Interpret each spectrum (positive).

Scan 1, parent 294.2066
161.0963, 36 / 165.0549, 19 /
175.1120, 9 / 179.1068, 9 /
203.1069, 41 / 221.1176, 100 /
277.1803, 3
Ion formula C17H28NO3+; adduct and structure open. Likely class: Benzene and substituted derivatives. (p = 1.00). Elutes at 623 s.
Annotated peaks: 221.1176 C13H17O3+ (loss of C4H11N); 179.1068 C11H15O2+; 175.1120 C12H15O+; 165.0549 C9H9O3+; 161.0963 C11H13O+

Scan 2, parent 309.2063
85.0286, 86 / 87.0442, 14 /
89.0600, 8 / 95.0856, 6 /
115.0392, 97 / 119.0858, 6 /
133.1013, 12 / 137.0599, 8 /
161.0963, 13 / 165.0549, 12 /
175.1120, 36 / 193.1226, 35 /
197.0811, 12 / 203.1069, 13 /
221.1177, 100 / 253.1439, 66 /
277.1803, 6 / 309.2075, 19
Ion formula C18H29O4+; adduct and structure open. (p = 1.00). Elutes at 621 s.
Annotated peaks: 309.2075 C18H29O4+ precursor; 277.1803 C17H25O3+ (loss of CH4O); 253.1439 C14H21O4+ (loss of C4H8); 221.1177 C13H17O3+ (loss of C5H12O); 197.0811 C10H13O4+; 193.1226 C12H17O2+; 175.1120 C12H15O+; 165.0549 C9H9O3+; 161.0963 C11H13O+; 137.0599 C8H9O2+; 119.0858 C9H11+; 115.0392 C5H7O3+; 95.0856 C7H11+; 87.0442 C4H7O2+; 85.0286 C4H5O2+

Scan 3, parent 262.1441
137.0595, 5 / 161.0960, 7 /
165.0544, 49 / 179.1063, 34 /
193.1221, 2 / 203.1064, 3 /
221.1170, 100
Ion formula C15H20NO3+; adduct and structure open. (p = 0.99). Elutes at 623 s.
Annotated peaks: 221.1170 C13H17O3+ (loss of C2H3N); 179.1063 C11H15O2+ (loss of C4H5NO); 165.0544 C9H9O3+ (loss of C6H11N); 161.0960 C11H13O+; 137.0595 C8H9O2+

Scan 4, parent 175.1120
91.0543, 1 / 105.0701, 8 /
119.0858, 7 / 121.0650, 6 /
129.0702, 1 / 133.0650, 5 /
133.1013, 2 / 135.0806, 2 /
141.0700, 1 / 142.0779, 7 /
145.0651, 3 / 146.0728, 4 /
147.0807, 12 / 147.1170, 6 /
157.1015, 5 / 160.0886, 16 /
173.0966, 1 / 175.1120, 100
Ion formula C12H15O+; adduct and structure open. (p = 1.00). Elutes at 622 s.
Annotated peaks: 175.1120 C12H15O+ precursor; 160.0886 C11H12O+•; 157.1015 C12H13+ (loss of H2O); 147.1170 C11H15+ (loss of CO); 147.0807 C10H11O+ (loss of C2H4); 146.0728 C10H10O+•; 145.0651 C10H9O+ (loss of C2H6); 142.0779 C11H10+•; 141.0700 C11H9+ (loss of CH6O); 135.0806 C9H11O+ (loss of C3H4); 133.0650 C9H9O+ (loss of C3H6); 129.0702 C10H9+ (loss of C2H6O); 121.0650 C8H9O+ (loss of C4H6); 119.0858 C9H11+ (loss of C3H4O); 105.0701 C8H9+ (loss of C4H6O); 91.0543 C7H7+ (loss of C5H8O)

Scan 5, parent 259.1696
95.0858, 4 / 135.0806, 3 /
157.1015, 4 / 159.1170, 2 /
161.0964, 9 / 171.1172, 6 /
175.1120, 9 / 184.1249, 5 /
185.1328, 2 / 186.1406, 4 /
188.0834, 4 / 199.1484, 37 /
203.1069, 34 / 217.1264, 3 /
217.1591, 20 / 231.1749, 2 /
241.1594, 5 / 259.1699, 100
Ion formula C17H23O2+; adduct and structure open. (p = 1.00). Elutes at 622 s.
Annotated peaks: 259.1699 C17H23O2+ precursor; 241.1594 C17H21O+ (loss of H2O); 231.1749 C16H23O+ (loss of CO); 217.1591 C15H21O+ (loss of C2H2O); 203.1069 C13H15O2+ (loss of C4H8); 199.1484 C15H19+ (loss of C2H4O2); 188.0834 C12H12O2+•; 186.1406 C14H18+•; 185.1328 C14H17+ (loss of C3H6O2); 184.1249 C14H16+•; 175.1120 C12H15O+ (loss of C5H8O); 171.1172 C13H15+ (loss of C4H8O2); 161.0964 C11H13O+ (loss of C6H10O); 159.1170 C12H15+; 157.1015 C12H13+; 135.0806 C9H11O+; 95.0858 C7H11+

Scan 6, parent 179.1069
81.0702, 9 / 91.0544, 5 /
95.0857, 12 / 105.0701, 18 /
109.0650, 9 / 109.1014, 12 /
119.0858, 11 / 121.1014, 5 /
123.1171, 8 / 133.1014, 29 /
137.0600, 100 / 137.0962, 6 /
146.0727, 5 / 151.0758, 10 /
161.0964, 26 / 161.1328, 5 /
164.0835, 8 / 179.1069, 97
Ion formula C11H15O2+; adduct and structure open. (p = 1.00) Co-elutes with scan 3, which gives this ion as a fragment: possibly formed in the source. Elutes at 623 s.
Annotated peaks: 179.1069 C11H15O2+ precursor; 161.0964 C11H13O+ (loss of H2O); 151.0758 C9H11O2+ (loss of C2H4); 137.0962 C9H13O+ (loss of C2H2O); 137.0600 C8H9O2+ (loss of C3H6); 123.1171 C9H15+ (loss of C2O2); 121.1014 C9H13+ (loss of C2H2O2); 119.0858 C9H11+ (loss of C2H4O2); 109.1014 C8H13+ (loss of C3H2O2); 109.0650 C7H9O+ (loss of C4H6O); 105.0701 C8H9+ (loss of C3H6O2); 95.0857 C7H11+ (loss of C4H4O2); 91.0544 C7H7+ (loss of C4H8O2); 81.0702 C6H9+ (loss of C5H6O2)

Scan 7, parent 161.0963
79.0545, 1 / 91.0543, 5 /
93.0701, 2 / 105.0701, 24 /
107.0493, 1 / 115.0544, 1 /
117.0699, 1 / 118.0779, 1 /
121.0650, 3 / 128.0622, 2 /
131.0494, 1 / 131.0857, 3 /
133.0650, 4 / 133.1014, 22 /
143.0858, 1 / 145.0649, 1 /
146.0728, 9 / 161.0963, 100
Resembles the [M+H]+ spectrum of 4-Phenyl-3-buten-2-one (CC(=O)C=Cc1ccccc1, m/z 147.0804); the precursor differs by +CH2. (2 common, 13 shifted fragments) That gives C11H12O ([M+H]+). Probably one more CH2 (methylated form or homolog); the site is not known. The link is tentative. May be an in-source fragment of scan 1. Elutes at 622 s.
Annotated peaks: 161.0963 C11H13O+ precursor; 146.0728 C10H10O+•; 145.0649 C10H9O+ (loss of CH4); 143.0858 C11H11+ (loss of H2O); 131.0857 C10H11+ (loss of CH2O); 131.0494 C9H7O+ (loss of C2H6); 121.0650 C8H9O+ (loss of C3H4); 117.0699 C9H9+ (loss of C2H4O); 115.0544 C9H7+ (loss of C2H6O); 107.0493 C7H7O+ (loss of C4H6); 105.0701 C8H9+ (loss of C3H4O); 93.0701 C7H9+ (loss of C4H4O); 91.0543 C7H7+ (loss of C4H6O); 79.0545 C6H7+ (loss of C5H6O)

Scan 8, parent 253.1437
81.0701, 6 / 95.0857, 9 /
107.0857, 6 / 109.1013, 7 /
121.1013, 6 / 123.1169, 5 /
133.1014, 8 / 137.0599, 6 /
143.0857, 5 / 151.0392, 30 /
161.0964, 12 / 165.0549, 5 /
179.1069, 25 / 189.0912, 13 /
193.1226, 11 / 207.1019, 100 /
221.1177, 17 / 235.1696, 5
Ion formula C14H21O4+; adduct and structure open. (p = 1.00). Elutes at 619 s.
Annotated peaks: 221.1177 C13H17O3+ (loss of CH4O); 207.1019 C12H15O3+ (loss of C2H6O); 193.1226 C12H17O2+ (loss of C2H4O2); 189.0912 C12H13O2+ (loss of C2H8O2); 179.1069 C11H15O2+ (loss of C3H6O2); 165.0549 C9H9O3+ (loss of C5H12O); 161.0964 C11H13O+ (loss of C3H8O3); 151.0392 C8H7O3+; 143.0857 C11H11+; 137.0599 C8H9O2+; 123.1169 C9H15+; 121.1013 C9H13+; 109.1013 C8H13+; 107.0857 C8H11+; 95.0857 C7H11+; 81.0701 C6H9+

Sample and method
Source given for the study: environmental samples
Instrument: Q Exactive
Run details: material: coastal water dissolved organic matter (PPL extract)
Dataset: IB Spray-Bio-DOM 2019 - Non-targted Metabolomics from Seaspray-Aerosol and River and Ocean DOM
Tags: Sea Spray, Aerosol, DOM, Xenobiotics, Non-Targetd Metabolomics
